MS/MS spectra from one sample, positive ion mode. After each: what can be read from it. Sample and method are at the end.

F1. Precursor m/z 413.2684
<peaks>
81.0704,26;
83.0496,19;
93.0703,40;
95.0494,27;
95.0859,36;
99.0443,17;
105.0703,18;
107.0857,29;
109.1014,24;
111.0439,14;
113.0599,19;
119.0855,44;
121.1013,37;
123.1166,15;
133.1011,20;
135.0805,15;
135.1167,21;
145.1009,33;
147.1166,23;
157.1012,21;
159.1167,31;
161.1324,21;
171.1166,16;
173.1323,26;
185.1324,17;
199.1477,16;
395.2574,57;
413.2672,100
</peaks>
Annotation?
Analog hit: 9-acetyl-17-hydroxy-10,14-dimethyl-20-oxahexacyclo[11.9.0.0<2,10>.0<4,9>.0<14, 19>.0<19,21>]docosane | CC(=O)C12CCCCC1CC1C3CC4OC45CC(O)CCC5(C)C3CCC12C | [M+H-H2O]+ | delta +43.9898 | +CO2. (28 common, 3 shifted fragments) That gives C26H37O4+. Treat the relationship as a lead only. Retention time: 6.4 min.
Peak formulas, by exact mass: 81.0704 C6H9+; 93.0703 C7H9+; 95.0859 C7H11+; 105.0703 C8H9+; 107.0857 C8H11+; 109.1014 C8H13+; 111.0439 C6H7O2+; 119.0855 C9H11+; 121.1013 C9H13+; 133.1011 C10H13+; 135.1167 C10H15+; 145.1009 C11H13+; 147.1166 C11H15+; 157.1012 C12H13+; 159.1167 C12H15+; 161.1324 C12H17+; 171.1166 C13H15+; 173.1323 C13H17+; 185.1324 C14H17+; 199.1477 C15H19+; 395.2574 C26H35O3+ (loss of H2O); 413.2672 C26H37O4+ precursor

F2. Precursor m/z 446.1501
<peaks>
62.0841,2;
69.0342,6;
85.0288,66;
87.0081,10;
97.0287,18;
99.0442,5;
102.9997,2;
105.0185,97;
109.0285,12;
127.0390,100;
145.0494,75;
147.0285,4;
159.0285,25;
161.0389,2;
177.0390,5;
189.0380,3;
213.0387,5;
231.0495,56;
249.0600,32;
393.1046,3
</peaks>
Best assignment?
Likely formula C15H24O14 ([M+NH4]+, ion C15H28NO14+). Likely class: Organooxygen compounds. Retention time: 6.4 min.
Peak formulas, by exact mass: 69.0342 C4H5O+; 85.0288 C4H5O2+; 87.0081 C3H3O3+; 97.0287 C5H5O2+; 99.0442 C5H7O2+; 105.0185 C3H5O4+; 109.0285 C6H5O2+; 127.0390 C6H7O3+; 145.0494 C6H9O4+; 147.0285 C5H7O5+; 159.0285 C6H7O5+; 177.0390 C6H9O6+; 213.0387 C9H9O6+; 231.0495 C9H11O7+; 249.0600 C9H13O8+ (loss of C6H15NO6)

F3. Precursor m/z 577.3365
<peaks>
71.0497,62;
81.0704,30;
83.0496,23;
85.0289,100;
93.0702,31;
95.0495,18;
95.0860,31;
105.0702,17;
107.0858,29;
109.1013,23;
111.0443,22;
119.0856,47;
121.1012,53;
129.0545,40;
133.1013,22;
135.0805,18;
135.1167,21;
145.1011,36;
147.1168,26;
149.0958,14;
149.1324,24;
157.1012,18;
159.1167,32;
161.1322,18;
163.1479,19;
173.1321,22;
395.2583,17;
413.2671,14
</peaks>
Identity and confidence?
The ion is C32H49O9+. Retention time: 6.4 min.
Peak formulas, by exact mass: 71.0497 C4H7O+; 81.0704 C6H9+; 83.0496 C5H7O+; 85.0289 C4H5O2+; 93.0702 C7H9+; 95.0495 C6H7O+; 95.0860 C7H11+; 105.0702 C8H9+; 107.0858 C8H11+; 109.1013 C8H13+; 111.0443 C6H7O2+; 119.0856 C9H11+; 121.1012 C9H13+; 129.0545 C6H9O3+; 133.1013 C10H13+; 135.0805 C9H11O+; 135.1167 C10H15+; 145.1011 C11H13+; 147.1168 C11H15+; 149.0958 C10H13O+; 149.1324 C11H17+; 157.1012 C12H13+; 159.1167 C12H15+; 161.1322 C12H17+; 163.1479 C12H19+; 173.1321 C13H17+; 395.2583 C26H35O3+ (loss of C6H14O6); 413.2671 C26H37O4+ (loss of C6H12O5)

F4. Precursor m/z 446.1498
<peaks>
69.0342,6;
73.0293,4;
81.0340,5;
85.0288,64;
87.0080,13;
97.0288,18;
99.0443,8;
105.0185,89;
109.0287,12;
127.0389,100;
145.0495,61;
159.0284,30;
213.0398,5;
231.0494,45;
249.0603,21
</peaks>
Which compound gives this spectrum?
Likely formula C15H24O14 ([M+NH4]+, ion C15H28NO14+). Likely class: Organooxygen compounds. Retention time: 6.4 min.
Peak formulas, by exact mass: 69.0342 C4H5O+; 81.0340 C5H5O+; 85.0288 C4H5O2+; 87.0080 C3H3O3+; 97.0288 C5H5O2+; 99.0443 C5H7O2+; 105.0185 C3H5O4+; 109.0287 C6H5O2+; 127.0389 C6H7O3+; 145.0495 C6H9O4+; 159.0284 C6H7O5+; 213.0398 C9H9O6+; 231.0494 C9H11O7+; 249.0603 C9H13O8+ (loss of C6H15NO6)

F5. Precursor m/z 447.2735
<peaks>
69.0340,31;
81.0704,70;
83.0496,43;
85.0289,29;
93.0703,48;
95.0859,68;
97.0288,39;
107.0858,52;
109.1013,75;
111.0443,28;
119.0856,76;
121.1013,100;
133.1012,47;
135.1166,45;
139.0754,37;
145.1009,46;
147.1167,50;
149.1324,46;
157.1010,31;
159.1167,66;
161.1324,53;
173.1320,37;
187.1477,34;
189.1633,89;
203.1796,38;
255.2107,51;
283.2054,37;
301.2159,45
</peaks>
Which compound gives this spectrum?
The ion is C26H39O6+. Likely class: Prenol lipids. Retention time: 6.4 min.
Peak formulas, by exact mass: 69.0340 C4H5O+; 81.0704 C6H9+; 83.0496 C5H7O+; 85.0289 C4H5O2+; 93.0703 C7H9+; 95.0859 C7H11+; 97.0288 C5H5O2+; 107.0858 C8H11+; 109.1013 C8H13+; 111.0443 C6H7O2+; 119.0856 C9H11+; 121.1013 C9H13+; 133.1012 C10H13+; 135.1166 C10H15+; 139.0754 C8H11O2+; 145.1009 C11H13+; 147.1167 C11H15+; 149.1324 C11H17+; 157.1010 C12H13+; 159.1167 C12H15+; 161.1324 C12H17+; 173.1320 C13H17+; 187.1477 C14H19+; 189.1633 C14H21+; 203.1796 C15H23+; 255.2107 C19H27+ (loss of C7H12O6); 283.2054 C20H27O+ (loss of C6H12O5); 301.2159 C20H29O2+ (loss of C6H10O4)

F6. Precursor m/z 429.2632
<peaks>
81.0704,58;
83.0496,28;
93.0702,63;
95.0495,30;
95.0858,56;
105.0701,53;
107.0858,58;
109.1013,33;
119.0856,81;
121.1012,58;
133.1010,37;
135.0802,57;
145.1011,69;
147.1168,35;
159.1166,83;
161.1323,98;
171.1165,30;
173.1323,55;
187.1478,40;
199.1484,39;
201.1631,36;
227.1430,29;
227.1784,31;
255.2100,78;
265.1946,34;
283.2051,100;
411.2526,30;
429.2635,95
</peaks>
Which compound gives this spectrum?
The ion is C26H37O5+. Retention time: 6.4 min.
Peak formulas, by exact mass: 81.0704 C6H9+; 83.0496 C5H7O+; 93.0702 C7H9+; 95.0495 C6H7O+; 95.0858 C7H11+; 105.0701 C8H9+; 107.0858 C8H11+; 109.1013 C8H13+; 119.0856 C9H11+; 121.1012 C9H13+; 133.1010 C10H13+; 135.0802 C9H11O+; 145.1011 C11H13+; 147.1168 C11H15+; 159.1166 C12H15+; 161.1323 C12H17+; 171.1165 C13H15+; 173.1323 C13H17+; 187.1478 C14H19+; 199.1484 C15H19+; 201.1631 C15H21+; 227.1430 C16H19O+; 255.2100 C19H27+ (loss of C7H10O5); 265.1946 C20H25+ (loss of C6H12O5); 283.2051 C20H27O+ (loss of C6H10O4); 411.2526 C26H35O4+ (loss of H2O); 429.2635 C26H37O5+ precursor

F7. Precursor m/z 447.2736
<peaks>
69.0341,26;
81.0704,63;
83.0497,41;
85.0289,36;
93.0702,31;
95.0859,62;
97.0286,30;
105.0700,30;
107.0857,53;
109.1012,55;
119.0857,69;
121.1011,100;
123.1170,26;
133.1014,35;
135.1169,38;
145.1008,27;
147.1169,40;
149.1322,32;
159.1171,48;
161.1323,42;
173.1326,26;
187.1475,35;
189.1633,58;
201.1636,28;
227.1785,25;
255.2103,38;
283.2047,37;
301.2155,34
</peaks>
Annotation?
The ion is C26H39O6+. Likely class: Prenol lipids. Retention time: 6.4 min.
Peak formulas, by exact mass: 69.0341 C4H5O+; 81.0704 C6H9+; 83.0497 C5H7O+; 85.0289 C4H5O2+; 93.0702 C7H9+; 95.0859 C7H11+; 97.0286 C5H5O2+; 105.0700 C8H9+; 107.0857 C8H11+; 109.1012 C8H13+; 119.0857 C9H11+; 121.1011 C9H13+; 123.1170 C9H15+; 133.1014 C10H13+; 135.1169 C10H15+; 145.1008 C11H13+; 147.1169 C11H15+; 149.1322 C11H17+; 159.1171 C12H15+; 161.1323 C12H17+; 173.1326 C13H17+; 187.1475 C14H19+; 189.1633 C14H21+; 201.1636 C15H21+; 227.1785 C17H23+; 255.2103 C19H27+ (loss of C7H12O6); 283.2047 C20H27O+ (loss of C6H12O5); 301.2155 C20H29O2+ (loss of C6H10O4)

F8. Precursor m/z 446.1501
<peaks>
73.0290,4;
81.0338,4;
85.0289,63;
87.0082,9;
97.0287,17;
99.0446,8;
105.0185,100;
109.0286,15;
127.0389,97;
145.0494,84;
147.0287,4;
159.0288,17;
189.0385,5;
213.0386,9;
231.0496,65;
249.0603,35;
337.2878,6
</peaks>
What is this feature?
Likely formula C15H24O14 ([M+NH4]+, ion C15H28NO14+). Likely class: Organooxygen compounds. Retention time: 6.4 min.
Peak formulas, by exact mass: 73.0290 C3H5O2+; 85.0289 C4H5O2+; 87.0082 C3H3O3+; 97.0287 C5H5O2+; 99.0446 C5H7O2+; 105.0185 C3H5O4+; 109.0286 C6H5O2+; 127.0389 C6H7O3+; 145.0494 C6H9O4+; 159.0288 C6H7O5+; 213.0386 C9H9O6+; 231.0496 C9H11O7+; 249.0603 C9H13O8+ (loss of C6H15NO6)

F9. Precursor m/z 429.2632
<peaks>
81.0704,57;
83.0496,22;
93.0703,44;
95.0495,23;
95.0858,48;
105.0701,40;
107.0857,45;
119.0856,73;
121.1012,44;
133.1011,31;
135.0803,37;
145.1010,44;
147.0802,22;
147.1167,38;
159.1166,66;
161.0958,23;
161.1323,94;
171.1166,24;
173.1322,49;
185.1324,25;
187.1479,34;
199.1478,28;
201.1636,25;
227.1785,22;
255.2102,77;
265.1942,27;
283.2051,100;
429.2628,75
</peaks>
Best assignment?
The ion is C26H37O5+. Retention time: 6.4 min.
Peak formulas, by exact mass: 81.0704 C6H9+; 83.0496 C5H7O+; 93.0703 C7H9+; 95.0495 C6H7O+; 95.0858 C7H11+; 105.0701 C8H9+; 107.0857 C8H11+; 119.0856 C9H11+; 121.1012 C9H13+; 133.1011 C10H13+; 135.0803 C9H11O+; 145.1010 C11H13+; 147.0802 C10H11O+; 147.1167 C11H15+; 159.1166 C12H15+; 161.0958 C11H13O+; 161.1323 C12H17+; 171.1166 C13H15+; 173.1322 C13H17+; 185.1324 C14H17+; 187.1479 C14H19+; 199.1478 C15H19+; 201.1636 C15H21+; 227.1785 C17H23+; 255.2102 C19H27+ (loss of C7H10O5); 265.1942 C20H25+ (loss of C6H12O5); 283.2051 C20H27O+ (loss of C6H10O4); 429.2628 C26H37O5+ precursor

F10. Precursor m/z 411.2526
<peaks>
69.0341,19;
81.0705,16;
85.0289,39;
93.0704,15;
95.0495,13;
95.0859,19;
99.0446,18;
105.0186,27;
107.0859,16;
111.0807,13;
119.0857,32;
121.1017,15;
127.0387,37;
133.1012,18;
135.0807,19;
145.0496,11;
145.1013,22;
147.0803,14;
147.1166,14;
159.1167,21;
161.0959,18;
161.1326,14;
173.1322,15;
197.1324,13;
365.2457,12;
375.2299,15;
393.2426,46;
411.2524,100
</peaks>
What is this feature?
Precursor ion composition C26H35O4+; no structure assigned. Retention time: 6.4 min.
Peak formulas, by exact mass: 69.0341 C4H5O+; 81.0705 C6H9+; 85.0289 C4H5O2+; 93.0704 C7H9+; 95.0495 C6H7O+; 95.0859 C7H11+; 99.0446 C5H7O2+; 105.0186 C3H5O4+; 107.0859 C8H11+; 111.0807 C7H11O+; 119.0857 C9H11+; 121.1017 C9H13+; 127.0387 C6H7O3+; 133.1012 C10H13+; 135.0807 C9H11O+; 145.0496 C6H9O4+; 145.1013 C11H13+; 147.0803 C10H11O+; 147.1166 C11H15+; 159.1167 C12H15+; 161.0959 C11H13O+; 161.1326 C12H17+; 173.1322 C13H17+; 197.1324 C15H17+; 393.2426 C26H33O3+ (loss of H2O); 411.2524 C26H35O4+ precursor

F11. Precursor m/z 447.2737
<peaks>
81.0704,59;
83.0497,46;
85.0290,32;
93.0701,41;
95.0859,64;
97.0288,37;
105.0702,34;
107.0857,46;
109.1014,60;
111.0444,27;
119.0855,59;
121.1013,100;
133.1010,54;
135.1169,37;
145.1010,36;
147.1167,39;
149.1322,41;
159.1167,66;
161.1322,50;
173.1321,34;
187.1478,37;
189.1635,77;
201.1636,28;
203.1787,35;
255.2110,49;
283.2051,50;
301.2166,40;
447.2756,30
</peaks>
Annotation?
The ion is C26H39O6+. Likely class: Prenol lipids. Retention time: 6.4 min.
Peak formulas, by exact mass: 81.0704 C6H9+; 83.0497 C5H7O+; 85.0290 C4H5O2+; 93.0701 C7H9+; 95.0859 C7H11+; 97.0288 C5H5O2+; 105.0702 C8H9+; 107.0857 C8H11+; 109.1014 C8H13+; 111.0444 C6H7O2+; 119.0855 C9H11+; 121.1013 C9H13+; 133.1010 C10H13+; 135.1169 C10H15+; 145.1010 C11H13+; 147.1167 C11H15+; 149.1322 C11H17+; 159.1167 C12H15+; 161.1322 C12H17+; 173.1321 C13H17+; 187.1478 C14H19+; 189.1635 C14H21+; 201.1636 C15H21+; 203.1787 C15H23+; 255.2110 C19H27+ (loss of C7H12O6); 283.2051 C20H27O+ (loss of C6H12O5); 301.2166 C20H29O2+ (loss of C6H10O4); 447.2756 C26H39O6+ precursor

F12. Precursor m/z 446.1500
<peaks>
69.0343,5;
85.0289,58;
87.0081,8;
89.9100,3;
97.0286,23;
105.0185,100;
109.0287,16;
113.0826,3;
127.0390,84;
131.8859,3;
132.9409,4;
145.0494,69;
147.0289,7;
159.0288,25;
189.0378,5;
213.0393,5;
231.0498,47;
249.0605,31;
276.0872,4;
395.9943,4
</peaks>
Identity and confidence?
Likely formula C15H24O14 ([M+NH4]+, ion C15H28NO14+). Retention time: 6.4 min.
Peak formulas, by exact mass: 69.0343 C4H5O+; 85.0289 C4H5O2+; 87.0081 C3H3O3+; 97.0286 C5H5O2+; 105.0185 C3H5O4+; 109.0287 C6H5O2+; 127.0390 C6H7O3+; 145.0494 C6H9O4+; 147.0289 C5H7O5+; 159.0288 C6H7O5+; 213.0393 C9H9O6+; 231.0498 C9H11O7+; 249.0605 C9H13O8+ (loss of C6H15NO6)

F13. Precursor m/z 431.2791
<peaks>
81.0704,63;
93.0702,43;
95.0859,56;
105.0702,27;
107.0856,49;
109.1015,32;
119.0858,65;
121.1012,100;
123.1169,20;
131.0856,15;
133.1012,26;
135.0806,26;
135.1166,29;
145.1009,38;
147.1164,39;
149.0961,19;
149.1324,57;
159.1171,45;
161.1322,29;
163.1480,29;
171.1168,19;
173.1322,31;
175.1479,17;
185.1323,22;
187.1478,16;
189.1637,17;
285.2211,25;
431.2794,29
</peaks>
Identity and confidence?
The ion is C26H39O5+. Retention time: 6.5 min.
Peak formulas, by exact mass: 81.0704 C6H9+; 93.0702 C7H9+; 95.0859 C7H11+; 105.0702 C8H9+; 107.0856 C8H11+; 109.1015 C8H13+; 119.0858 C9H11+; 121.1012 C9H13+; 123.1169 C9H15+; 131.0856 C10H11+; 133.1012 C10H13+; 135.0806 C9H11O+; 135.1166 C10H15+; 145.1009 C11H13+; 147.1164 C11H15+; 149.0961 C10H13O+; 149.1324 C11H17+; 159.1171 C12H15+; 161.1322 C12H17+; 163.1480 C12H19+; 171.1168 C13H15+; 173.1322 C13H17+; 175.1479 C13H19+; 185.1323 C14H17+; 187.1478 C14H19+; 189.1637 C14H21+; 285.2211 C20H29O+ (loss of C6H10O4); 431.2794 C26H39O5+ precursor

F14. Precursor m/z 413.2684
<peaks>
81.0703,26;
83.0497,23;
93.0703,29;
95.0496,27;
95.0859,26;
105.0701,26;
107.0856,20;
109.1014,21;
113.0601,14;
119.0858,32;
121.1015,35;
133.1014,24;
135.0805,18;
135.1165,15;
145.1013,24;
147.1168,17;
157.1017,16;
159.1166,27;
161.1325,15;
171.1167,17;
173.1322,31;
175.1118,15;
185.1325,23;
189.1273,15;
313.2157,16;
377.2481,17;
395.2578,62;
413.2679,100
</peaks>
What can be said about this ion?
The ion is C26H37O4+. Retention time: 6.6 min.
Peak formulas, by exact mass: 81.0703 C6H9+; 83.0497 C5H7O+; 93.0703 C7H9+; 95.0496 C6H7O+; 95.0859 C7H11+; 105.0701 C8H9+; 107.0856 C8H11+; 109.1014 C8H13+; 113.0601 C6H9O2+; 119.0858 C9H11+; 121.1015 C9H13+; 133.1014 C10H13+; 135.0805 C9H11O+; 135.1165 C10H15+; 145.1013 C11H13+; 147.1168 C11H15+; 157.1017 C12H13+; 159.1166 C12H15+; 161.1325 C12H17+; 171.1167 C13H15+; 173.1322 C13H17+; 175.1118 C12H15O+; 185.1325 C14H17+; 189.1273 C13H17O+; 313.2157 C21H29O2+ (loss of C5H8O2); 377.2481 C26H33O2+ (loss of 2 H2O); 395.2578 C26H35O3+ (loss of H2O); 413.2679 C26H37O4+ precursor

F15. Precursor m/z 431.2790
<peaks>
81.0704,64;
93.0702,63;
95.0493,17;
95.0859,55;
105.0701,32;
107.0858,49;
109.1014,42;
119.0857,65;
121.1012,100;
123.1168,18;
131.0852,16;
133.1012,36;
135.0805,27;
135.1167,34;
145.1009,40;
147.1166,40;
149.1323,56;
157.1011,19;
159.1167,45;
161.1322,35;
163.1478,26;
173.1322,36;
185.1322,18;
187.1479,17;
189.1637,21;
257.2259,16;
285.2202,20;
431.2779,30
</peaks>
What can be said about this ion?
The ion is C26H39O5+. Retention time: 6.6 min.
Peak formulas, by exact mass: 81.0704 C6H9+; 93.0702 C7H9+; 95.0493 C6H7O+; 95.0859 C7H11+; 105.0701 C8H9+; 107.0858 C8H11+; 109.1014 C8H13+; 119.0857 C9H11+; 121.1012 C9H13+; 123.1168 C9H15+; 131.0852 C10H11+; 133.1012 C10H13+; 135.0805 C9H11O+; 135.1167 C10H15+; 145.1009 C11H13+; 147.1166 C11H15+; 149.1323 C11H17+; 157.1011 C12H13+; 159.1167 C12H15+; 161.1322 C12H17+; 163.1478 C12H19+; 173.1322 C13H17+; 185.1322 C14H17+; 187.1479 C14H19+; 189.1637 C14H21+; 257.2259 C19H29+ (loss of C7H10O5); 285.2202 C20H29O+ (loss of C6H10O4); 431.2779 C26H39O5+ precursor

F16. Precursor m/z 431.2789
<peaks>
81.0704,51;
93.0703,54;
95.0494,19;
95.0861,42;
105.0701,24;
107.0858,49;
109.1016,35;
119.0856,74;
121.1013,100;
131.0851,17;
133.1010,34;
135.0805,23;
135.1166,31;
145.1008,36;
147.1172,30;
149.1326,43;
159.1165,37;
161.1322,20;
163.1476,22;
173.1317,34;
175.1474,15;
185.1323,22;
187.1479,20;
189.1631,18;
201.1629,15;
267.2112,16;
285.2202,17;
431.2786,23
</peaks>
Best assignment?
The ion is C26H39O5+. Retention time: 6.6 min.
Peak formulas, by exact mass: 81.0704 C6H9+; 93.0703 C7H9+; 95.0494 C6H7O+; 95.0861 C7H11+; 105.0701 C8H9+; 107.0858 C8H11+; 109.1016 C8H13+; 119.0856 C9H11+; 121.1013 C9H13+; 131.0851 C10H11+; 133.1010 C10H13+; 135.0805 C9H11O+; 135.1166 C10H15+; 145.1008 C11H13+; 147.1172 C11H15+; 149.1326 C11H17+; 159.1165 C12H15+; 161.1322 C12H17+; 163.1476 C12H19+; 173.1317 C13H17+; 175.1474 C13H19+; 185.1323 C14H17+; 187.1479 C14H19+; 189.1631 C14H21+; 201.1629 C15H21+; 267.2112 C20H27+ (loss of C6H12O5); 285.2202 C20H29O+ (loss of C6H10O4); 431.2786 C26H39O5+ precursor

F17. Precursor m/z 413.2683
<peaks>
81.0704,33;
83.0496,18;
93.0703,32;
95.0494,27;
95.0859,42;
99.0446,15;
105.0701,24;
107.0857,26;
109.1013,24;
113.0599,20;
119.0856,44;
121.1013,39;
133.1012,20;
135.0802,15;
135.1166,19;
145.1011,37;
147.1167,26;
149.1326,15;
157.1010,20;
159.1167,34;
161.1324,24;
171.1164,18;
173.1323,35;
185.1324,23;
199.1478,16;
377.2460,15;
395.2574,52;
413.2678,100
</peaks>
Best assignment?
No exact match. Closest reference: terpestacin, CC1=CCC2(C)C(=O)C(O)=C(C(C)CO)C2CC=C(C)C(O)CCC(C)=CCC1 ([M+H-H2O]+ 385.2737), shifted by +27.9949 (+CO). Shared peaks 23, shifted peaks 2. That gives C26H37O4+. The scaffold is a hypothesis. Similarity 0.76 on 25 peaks. Retention time: 6.6 min.
Peak formulas, by exact mass: 81.0704 C6H9+; 93.0703 C7H9+; 95.0859 C7H11+; 105.0701 C8H9+; 107.0857 C8H11+; 109.1013 C8H13+; 119.0856 C9H11+; 121.1013 C9H13+; 133.1012 C10H13+; 135.0802 C9H11O+; 135.1166 C10H15+; 145.1011 C11H13+; 147.1167 C11H15+; 149.1326 C11H17+; 157.1010 C12H13+; 159.1167 C12H15+; 161.1324 C12H17+; 173.1323 C13H17+; 185.1324 C14H17+; 377.2460 C26H33O2+ (loss of 2 H2O); 395.2574 C26H35O3+ (loss of H2O); 413.2678 C26H37O4+ precursor

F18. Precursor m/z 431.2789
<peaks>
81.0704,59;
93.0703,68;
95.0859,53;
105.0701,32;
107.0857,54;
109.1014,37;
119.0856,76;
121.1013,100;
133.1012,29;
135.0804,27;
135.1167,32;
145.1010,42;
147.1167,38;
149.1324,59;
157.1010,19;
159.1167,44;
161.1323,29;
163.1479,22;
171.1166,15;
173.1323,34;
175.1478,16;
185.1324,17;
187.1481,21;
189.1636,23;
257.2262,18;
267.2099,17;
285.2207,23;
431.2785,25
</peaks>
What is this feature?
The ion is C26H39O5+. Retention time: 6.6 min.
Peak formulas, by exact mass: 81.0704 C6H9+; 93.0703 C7H9+; 95.0859 C7H11+; 105.0701 C8H9+; 107.0857 C8H11+; 109.1014 C8H13+; 119.0856 C9H11+; 121.1013 C9H13+; 133.1012 C10H13+; 135.0804 C9H11O+; 135.1167 C10H15+; 145.1010 C11H13+; 147.1167 C11H15+; 149.1324 C11H17+; 157.1010 C12H13+; 159.1167 C12H15+; 161.1323 C12H17+; 163.1479 C12H19+; 171.1166 C13H15+; 173.1323 C13H17+; 175.1478 C13H19+; 185.1324 C14H17+; 187.1481 C14H19+; 189.1636 C14H21+; 257.2262 C19H29+ (loss of C7H10O5); 267.2099 C20H27+ (loss of C6H12O5); 285.2207 C20H29O+ (loss of C6H10O4); 431.2785 C26H39O5+ precursor

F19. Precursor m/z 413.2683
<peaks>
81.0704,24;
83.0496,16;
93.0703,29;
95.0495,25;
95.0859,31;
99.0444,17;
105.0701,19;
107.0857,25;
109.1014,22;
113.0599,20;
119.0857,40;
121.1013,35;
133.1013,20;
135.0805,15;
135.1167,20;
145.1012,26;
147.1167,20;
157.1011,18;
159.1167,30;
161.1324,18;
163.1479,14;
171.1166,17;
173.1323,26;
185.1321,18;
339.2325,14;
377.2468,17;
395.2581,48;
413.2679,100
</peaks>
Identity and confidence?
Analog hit: 9-acetyl-17-hydroxy-10,14-dimethyl-20-oxahexacyclo[11.9.0.0<2,10>.0<4,9>.0<14, 19>.0<19,21>]docosane | CC(=O)C12CCCCC1CC1C3CC4OC45CC(O)CCC5(C)C3CCC12C | [M+H-H2O]+ | delta +43.9898 | +CO2. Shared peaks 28, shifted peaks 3. Ion formula C26H37O4+. Treat the relationship as a lead only. Retention time: 6.6 min.
Peak formulas, by exact mass: 81.0704 C6H9+; 93.0703 C7H9+; 95.0859 C7H11+; 105.0701 C8H9+; 107.0857 C8H11+; 109.1014 C8H13+; 119.0857 C9H11+; 121.1013 C9H13+; 133.1013 C10H13+; 135.1167 C10H15+; 145.1012 C11H13+; 147.1167 C11H15+; 157.1011 C12H13+; 159.1167 C12H15+; 161.1324 C12H17+; 171.1166 C13H15+; 173.1323 C13H17+; 185.1321 C14H17+; 377.2468 C26H33O2+ (loss of 2 H2O); 395.2581 C26H35O3+ (loss of H2O); 413.2679 C26H37O4+ precursor

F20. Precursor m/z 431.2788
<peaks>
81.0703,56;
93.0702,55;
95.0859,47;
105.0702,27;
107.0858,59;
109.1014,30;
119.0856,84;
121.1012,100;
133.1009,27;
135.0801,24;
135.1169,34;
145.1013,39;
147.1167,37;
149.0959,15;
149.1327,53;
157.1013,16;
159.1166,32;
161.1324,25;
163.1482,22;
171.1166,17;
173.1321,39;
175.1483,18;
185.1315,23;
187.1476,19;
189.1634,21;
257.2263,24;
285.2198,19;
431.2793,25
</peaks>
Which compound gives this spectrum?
The ion is C26H39O5+. Retention time: 6.6 min.
Peak formulas, by exact mass: 81.0703 C6H9+; 93.0702 C7H9+; 95.0859 C7H11+; 105.0702 C8H9+; 107.0858 C8H11+; 109.1014 C8H13+; 119.0856 C9H11+; 121.1012 C9H13+; 133.1009 C10H13+; 135.0801 C9H11O+; 135.1169 C10H15+; 145.1013 C11H13+; 147.1167 C11H15+; 149.0959 C10H13O+; 149.1327 C11H17+; 157.1013 C12H13+; 159.1166 C12H15+; 161.1324 C12H17+; 163.1482 C12H19+; 171.1166 C13H15+; 173.1321 C13H17+; 175.1483 C13H19+; 187.1476 C14H19+; 189.1634 C14H21+; 257.2263 C19H29+ (loss of C7H10O5); 431.2793 C26H39O5+ precursor

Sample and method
Organism or sample type: Capsicum annuum
Mass spectrometer: Orbitrap Fusion
Study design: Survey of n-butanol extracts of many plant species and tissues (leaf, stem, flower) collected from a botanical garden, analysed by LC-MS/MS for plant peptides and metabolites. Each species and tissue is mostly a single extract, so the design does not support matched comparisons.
Setting: botanical garden, adult live plants
Material: flower
Study: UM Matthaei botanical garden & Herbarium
